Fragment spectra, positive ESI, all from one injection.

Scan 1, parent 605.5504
	{81.0697, 4} = C6H9+
	{83.0853, 4} = C6H11+
	{85.1011, 3} = C6H13+
	{95.0853, 6} = C7H11+
	{97.1009, 4} = C7H13+
	{109.1010, 4} = C8H13+
	{123.1168, 2} = C9H15+
	{177.1271, 4} = C12H17O+
	{178.1306, 2}
	{207.1016, 3} = C12H15O3+
	{263.1645, 2} = C16H23O3+
	{264.1669, 3}
	{265.2525, 4} = C18H33O+
	{605.5510, 100} = precursor
Best ion formula, uncertain: C39H73O4+. Eluted at 16.2 min.

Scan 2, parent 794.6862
	{252.2679, 6} = C17H34N+
	{264.2683, 100} = C18H34N+
	{282.2787, 7} = C18H36NO+
	{284.2942, 6} = C18H38NO+
	{290.9034, 4}
	{392.1599, 5}
	{455.8692, 4}
	{534.5242, 32} = C35H68NO2+
	{552.5341, 24} = C35H70NO3+
	{614.6232, 22} = C42H80NO+ loss of C6H12O6
	{616.6423, 4}
	{632.6351, 9} = C42H82NO2+ loss of C6H10O5
	{776.7470, 6}
	{794.6852, 80} = precursor
Likely formula C48H93NO8 ([M+H-H2O]+, ion C48H92NO7+). Eluted at 16.2 min.

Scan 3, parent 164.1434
	{66.0514, 1}
	{79.0543, 1} = C6H7+ loss of C5H11N
	{106.0652, 1} = C7H8N+ loss of C4H10
	{107.0730, 1}
	{120.0808, 3} = C8H10N+ loss of C3H8
	{121.0886, 14} = C8H11N+•
	{122.0964, 1} = C8H12N+ loss of C3H6
	{123.0551, 1}
	{134.0964, 17} = C9H12N+ loss of C2H6
	{135.1042, 15} = C9H13N+•
	{136.1122, 1} = C9H14N+ loss of C2H4
	{148.1120, 2} = C10H14N+ loss of CH4
	{149.1199, 11} = C10H15N+•
	{164.1435, 100} = precursor
Likely formula C11H17N ([M+H]+, ion C11H18N+). Class: Pyridines and derivatives. Eluted at 16.2 min.

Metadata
Acquired on: Orbitrap Fusion Lumos
Study design: Bifidobacterium longum was grown for 8 hours with or without a bile salt hydrolase inhibitor (GR-7) and with cholic acid and deoxycholic acid. The study examines how inhibiting bile salt hydrolase changes the metabolome, with media and blank controls.
Method: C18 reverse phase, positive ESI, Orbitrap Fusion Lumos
Run type: blank
Study: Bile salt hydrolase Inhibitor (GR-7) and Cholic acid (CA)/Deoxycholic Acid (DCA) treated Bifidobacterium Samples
